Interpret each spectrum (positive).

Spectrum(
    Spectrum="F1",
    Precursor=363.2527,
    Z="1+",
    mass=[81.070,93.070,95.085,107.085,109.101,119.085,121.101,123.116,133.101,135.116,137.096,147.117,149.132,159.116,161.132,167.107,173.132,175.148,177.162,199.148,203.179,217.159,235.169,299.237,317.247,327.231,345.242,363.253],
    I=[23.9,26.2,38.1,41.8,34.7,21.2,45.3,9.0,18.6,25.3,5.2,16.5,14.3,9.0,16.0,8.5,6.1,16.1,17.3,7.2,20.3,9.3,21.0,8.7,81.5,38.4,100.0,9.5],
    ion=["C6H9+","C7H9+","C7H11+","C8H11+","C8H13+","C9H11+","C9H13+","C9H15+","C10H13+","C10H15+","C9H13O+","C11H15+","C11H17+","C12H15+","C12H17+","C10H15O2+ (loss of C12H20O2)","C13H17+ (loss of C9H18O4)","C13H19+ (loss of C9H16O4)","C13H21+ (loss of C9H14O4)","","C15H23+ (loss of C7H12O4)","C15H21O+ (loss of C7H14O3)","C15H23O2+ (loss of C7H12O2)","","C21H33O2+ (loss of CH2O2)","C22H31O2+ (loss of 2 H2O)","C22H33O3+ (loss of H2O)","C22H35O4+ precursor"]
)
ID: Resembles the [M+H]+ spectrum of copalic acid (C=C1CCC2C(C)(C)CCCC2(C)C1CCC(C)=CC(=O)O, m/z 305.2475); the precursor differs by +C2H2O2. (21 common, 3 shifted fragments) So [M+H]+ of C22H34O4. The formula is firmer than the structure. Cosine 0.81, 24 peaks. It comes off at 12.3 min.

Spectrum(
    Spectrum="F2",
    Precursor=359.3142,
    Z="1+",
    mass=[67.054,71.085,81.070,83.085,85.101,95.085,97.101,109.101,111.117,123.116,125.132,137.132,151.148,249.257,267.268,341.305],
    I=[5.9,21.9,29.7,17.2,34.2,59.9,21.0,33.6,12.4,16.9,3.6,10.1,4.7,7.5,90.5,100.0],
    ion=["C5H7+","C5H11+","C6H9+","C6H11+","C6H13+","C7H11+","C7H13+","C8H13+","C8H15+","C9H15+","C9H17+","C10H17+","C11H19+","C18H33+ (loss of C3H10O4)","C18H35O+ (loss of C3H8O3)","C21H41O3+ (loss of H2O)"]
)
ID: [M+H]+ of C21H42O4. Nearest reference: MG 18:0; the fit is partial. Compound class: monoacylglycerol. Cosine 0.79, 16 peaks. It comes off at 16.3 min.

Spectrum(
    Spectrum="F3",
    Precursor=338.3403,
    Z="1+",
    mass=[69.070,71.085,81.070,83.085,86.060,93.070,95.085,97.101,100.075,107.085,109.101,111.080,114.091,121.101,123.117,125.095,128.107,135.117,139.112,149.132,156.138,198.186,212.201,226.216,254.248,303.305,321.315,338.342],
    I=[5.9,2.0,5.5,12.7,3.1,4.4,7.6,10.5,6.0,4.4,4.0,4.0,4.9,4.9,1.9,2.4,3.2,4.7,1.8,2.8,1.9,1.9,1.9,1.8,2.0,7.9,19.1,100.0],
    ion=["C5H9+","C5H11+","C6H9+","C6H11+","C4H8NO+","C7H9+","C7H11+","C7H13+","C5H10NO+","C8H11+","C8H13+","C7H11O+","C6H12NO+","C9H13+","C9H15+","C8H13O+","C7H14NO+","C10H15+","C9H15O+ (loss of C13H29N)","C11H17+ (loss of C11H27NO)","C9H18NO+ (loss of C13H26)","C12H24NO+ (loss of C10H20)","C13H26NO+ (loss of C9H18)","C14H28NO+ (loss of C8H16)","C16H32NO+ (loss of C6H12)","C22H39+ (loss of H2O + NH3)","C22H41O+ (loss of NH3)","C22H44NO+ precursor"]
)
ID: C22H44NO+; most likely C22H43NO as [M+H]+. No structure assigned. Likely class: Fatty Acyls. (p = 0.97). It comes off at 17.8 min.

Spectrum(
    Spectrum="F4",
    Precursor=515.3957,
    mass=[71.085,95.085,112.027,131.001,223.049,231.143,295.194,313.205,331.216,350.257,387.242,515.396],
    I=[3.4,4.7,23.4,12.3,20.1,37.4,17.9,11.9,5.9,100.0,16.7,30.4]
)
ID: Unassigned. It comes off at 14.7 min.

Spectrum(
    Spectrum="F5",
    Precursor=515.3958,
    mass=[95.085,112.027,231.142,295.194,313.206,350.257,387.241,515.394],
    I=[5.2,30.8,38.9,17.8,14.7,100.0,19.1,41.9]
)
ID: Unassigned. It comes off at 14.6 min.

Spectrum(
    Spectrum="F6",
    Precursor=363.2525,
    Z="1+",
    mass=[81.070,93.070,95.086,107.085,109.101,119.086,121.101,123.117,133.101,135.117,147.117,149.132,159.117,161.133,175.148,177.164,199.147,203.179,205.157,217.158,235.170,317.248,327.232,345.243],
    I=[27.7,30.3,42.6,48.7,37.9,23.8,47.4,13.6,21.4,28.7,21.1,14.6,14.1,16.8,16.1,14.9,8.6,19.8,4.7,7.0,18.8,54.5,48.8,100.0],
    ion=["C6H9+","C7H9+","C7H11+","C8H11+","C8H13+","C9H11+","C9H13+","C9H15+","C10H13+","C10H15+","C11H15+","C11H17+","C12H15+","C12H17+","C13H19+ (loss of C9H16O4)","C13H21+ (loss of C9H14O4)","","C15H23+ (loss of C7H12O4)","","C15H21O+ (loss of C7H14O3)","C15H23O2+ (loss of C7H12O2)","C21H33O2+ (loss of CH2O2)","C22H31O2+ (loss of 2 H2O)","C22H33O3+ (loss of H2O)"]
)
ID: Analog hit: copalic acid | C=C1CCC2C(C)(C)CCCC2(C)C1CCC(C)=CC(=O)O | [M+H]+ | delta +58.0055 | +C2H2O2. 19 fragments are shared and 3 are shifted. That gives C22H34O4 ([M+H]+). The link is tentative. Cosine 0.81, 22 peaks. It comes off at 12.4 min.

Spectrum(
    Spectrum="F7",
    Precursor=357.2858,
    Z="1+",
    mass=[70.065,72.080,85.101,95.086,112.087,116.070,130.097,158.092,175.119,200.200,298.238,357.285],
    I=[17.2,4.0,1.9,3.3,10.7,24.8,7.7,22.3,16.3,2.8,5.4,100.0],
    ion=["C4H8N+","C4H10N+","C6H13+","C7H11+","C5H10N3+","C5H10NO2+","C5H12N3O+","C6H12N3O2+ (loss of C12H25NO)","C6H15N4O2+ (loss of C12H22O)","C12H26NO+ (loss of C6H11N3O2)","C17H32NO3+ (loss of CH5N3)","C18H37N4O3+ precursor"]
)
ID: Formula C18H36N4O3, ion [M+H]+. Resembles Arg-C12:0 (CCCCCCCCCCCC(=O)NC(CCCN=C(N)N)C(=O)O) but not peak for peak; possibly an isomer. The spectrum does not place double bonds or branches. Belongs to Organic acids and derivatives > Carboxylic acids and derivatives. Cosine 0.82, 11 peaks. It comes off at 9.1 min.

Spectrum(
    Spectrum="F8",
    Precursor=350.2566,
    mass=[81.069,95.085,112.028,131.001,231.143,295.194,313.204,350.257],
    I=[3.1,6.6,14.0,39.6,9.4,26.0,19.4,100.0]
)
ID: No annotation. It comes off at 14.7 min.

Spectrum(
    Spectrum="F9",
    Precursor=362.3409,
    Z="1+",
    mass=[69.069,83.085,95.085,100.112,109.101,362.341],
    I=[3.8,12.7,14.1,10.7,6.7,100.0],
    ion=["C5H9+","C6H11+","C7H11+","C6H14N+","C8H13+","C24H44NO+ precursor"]
)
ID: C24H44NO+; most likely C24H43NO as [M+H]+. No structure assigned. Likely class: Fatty Acyls. (p = 0.95). It comes off at 16.7 min.

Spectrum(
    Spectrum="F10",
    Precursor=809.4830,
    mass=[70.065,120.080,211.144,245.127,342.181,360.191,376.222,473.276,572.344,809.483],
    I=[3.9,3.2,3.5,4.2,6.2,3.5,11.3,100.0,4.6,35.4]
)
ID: No confident match or formula. It comes off at 7.9 min.

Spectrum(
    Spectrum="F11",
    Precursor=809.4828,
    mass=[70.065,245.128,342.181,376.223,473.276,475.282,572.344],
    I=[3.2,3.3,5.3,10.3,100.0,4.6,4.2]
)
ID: No confident match or formula. It comes off at 8.2 min.

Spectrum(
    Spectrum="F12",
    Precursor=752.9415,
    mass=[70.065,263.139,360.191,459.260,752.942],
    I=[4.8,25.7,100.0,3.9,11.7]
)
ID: Unknown. It comes off at 7.5 min.

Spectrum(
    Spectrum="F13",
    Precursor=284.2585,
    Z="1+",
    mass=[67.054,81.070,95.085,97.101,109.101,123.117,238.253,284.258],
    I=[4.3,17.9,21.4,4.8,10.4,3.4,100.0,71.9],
    ion=["C5H7+","C6H9+","C7H11+ (loss of C10H23NO2)","C7H13+ (loss of C10H21NO2)","C8H13+ (loss of C9H21NO2)","","C16H32N+ (loss of CH2O2)","C17H34NO2+ precursor"]
)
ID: C17H34NO2+; most likely C17H33NO2 as [M+H]+. No structure assigned. (p = 0.95). It comes off at 10.7 min.
Chance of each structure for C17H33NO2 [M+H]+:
CCCCCCCCCCCC1CCCC(C(=O)O)N1 (in silico) (9%)
CCCCCCC=CCCCCCCCC(N)C(=O)O (in silico) (8%)
5-dodecylpyrrolidine-2-carboxylic acid, CCCCCCCCCCCCC1CCC(C(=O)O)N1 (8%)
none of these (75%)

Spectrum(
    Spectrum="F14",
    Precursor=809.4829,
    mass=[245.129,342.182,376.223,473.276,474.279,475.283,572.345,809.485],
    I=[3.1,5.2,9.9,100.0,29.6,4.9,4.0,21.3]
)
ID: No annotation. It comes off at 8.2 min.

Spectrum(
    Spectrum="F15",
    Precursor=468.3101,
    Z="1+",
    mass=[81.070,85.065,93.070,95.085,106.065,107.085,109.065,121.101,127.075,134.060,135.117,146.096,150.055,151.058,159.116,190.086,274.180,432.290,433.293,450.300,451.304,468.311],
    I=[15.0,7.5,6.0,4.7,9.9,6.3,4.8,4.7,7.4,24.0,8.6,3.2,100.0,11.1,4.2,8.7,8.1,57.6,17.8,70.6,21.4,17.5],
    ion=["C6H9+","C5H9O+","C7H9+","C7H11+","C7H8N+","C8H11+","C7H9O+","C9H13+","C7H11O2+","C8H8NO+","C10H15+","","C8H8NO2+","","C12H15+","C11H12NO2+","C17H24NO2+ (loss of C12H18O2)","C29H38NO2+ (loss of 2 H2O)","","C29H40NO3+ (loss of H2O)","","C29H42NO4+ precursor"]
)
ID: C29H42NO4+; most likely C29H41NO4 as [M+H]+. No structure assigned. Likely class: Prenol lipids. (p = 0.91). It comes off at 13.1 min.
Chance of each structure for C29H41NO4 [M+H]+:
Xanthomonic acid, CC(=CCCC(C)=CCc1cc(C(=O)O)ccc1N)CCC=C(C)CCC=C(C)CCC(=O)O (48%)
none of these (52%)

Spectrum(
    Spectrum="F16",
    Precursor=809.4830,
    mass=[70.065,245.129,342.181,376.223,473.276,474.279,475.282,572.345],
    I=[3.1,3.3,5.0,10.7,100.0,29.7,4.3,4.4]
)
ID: No annotation. It comes off at 8.2 min.

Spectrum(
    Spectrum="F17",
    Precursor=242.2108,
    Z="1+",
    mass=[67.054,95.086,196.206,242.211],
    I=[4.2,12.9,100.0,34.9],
    ion=["C5H7+ (loss of C9H21NO2)","C7H11+ (loss of C7H17NO2)","C13H26N+ (loss of CH2O2)","C14H28NO2+ precursor"]
)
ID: C14H28NO2+; most likely C14H27NO2 as [M+H]+. No structure assigned. Likely class: Carboxylic acids and derivatives. (p = 0.90). It comes off at 8.7 min.

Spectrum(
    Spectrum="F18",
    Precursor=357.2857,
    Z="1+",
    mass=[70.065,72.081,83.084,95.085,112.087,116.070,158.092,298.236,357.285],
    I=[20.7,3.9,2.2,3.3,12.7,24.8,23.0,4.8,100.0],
    ion=["C4H8N+","C4H10N+","C6H11+","C7H11+","C5H10N3+","C5H10NO2+","C6H12N3O2+ (loss of C12H25NO)","C17H32NO3+ (loss of CH5N3)","C18H37N4O3+ precursor"]
)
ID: Level 3: C18H36N4O3 | [M+H]+ | Arg-C12:0 or isomer | CCCCCCCCCCCC(=O)NC(CCCN=C(N)N)C(=O)O Chain isomers are possible. Class: Organic acids and derivatives > Carboxylic acids and derivatives. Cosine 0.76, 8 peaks. It comes off at 9.1 min.

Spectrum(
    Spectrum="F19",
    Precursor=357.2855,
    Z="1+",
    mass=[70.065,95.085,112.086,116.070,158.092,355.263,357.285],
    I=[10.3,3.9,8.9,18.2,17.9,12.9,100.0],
    ion=["C4H8N+","C7H11+","C5H10N3+","C5H10NO2+","C6H12N3O2+ (loss of C12H25NO)","","C18H37N4O3+ precursor"]
)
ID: C18H37N4O3+; most likely C18H36N4O3 as [M+H]+. No structure assigned. (p = 0.97). It comes off at 9.1 min.

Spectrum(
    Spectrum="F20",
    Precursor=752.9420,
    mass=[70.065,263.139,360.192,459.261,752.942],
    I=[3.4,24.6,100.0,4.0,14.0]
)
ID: Unknown. It comes off at 7.4 min.

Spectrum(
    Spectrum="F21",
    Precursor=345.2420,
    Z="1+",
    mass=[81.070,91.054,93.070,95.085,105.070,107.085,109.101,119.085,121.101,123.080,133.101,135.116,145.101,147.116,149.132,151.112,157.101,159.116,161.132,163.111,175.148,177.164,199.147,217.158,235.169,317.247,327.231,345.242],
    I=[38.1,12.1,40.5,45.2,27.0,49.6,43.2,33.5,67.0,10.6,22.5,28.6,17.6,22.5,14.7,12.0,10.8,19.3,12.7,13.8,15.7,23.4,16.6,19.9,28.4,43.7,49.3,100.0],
    ion=["C6H9+","C7H7+","C7H9+","C7H11+","C8H9+","C8H11+","C8H13+","C9H11+","C9H13+","","C10H13+","C10H15+","C11H13+","C11H15+ (loss of C11H18O3)","C11H17+ (loss of C11H16O3)","","C12H13+ (loss of C10H20O3)","C12H15+ (loss of C10H18O3)","C12H17+ (loss of C10H16O3)","","C13H19+ (loss of C9H14O3)","C13H21+ (loss of C9H12O3)","C15H19+ (loss of C7H14O3)","","C15H23O2+ (loss of C7H10O)","C21H33O2+ (loss of CO)","C22H31O2+ (loss of H2O)","C22H33O3+ precursor"]
)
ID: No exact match. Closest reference: Agatholal, C=C1CCC2C(C)(C=O)CCCC2(C)C1CCC(C)=CCO ([M+H-H2O]+ 287.2369), shifted by +58.0055 (+C2H2O2). 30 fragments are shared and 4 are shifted. Ion formula C22H33O3+. The link is tentative. It comes off at 12.3 min.

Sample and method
Organism or sample type: Burkholderia multivorans
Mass spectrometer: impact II
Medium: LB
Extract: solid-phase extraction
Time: 48 h
Strain: CF1
Study: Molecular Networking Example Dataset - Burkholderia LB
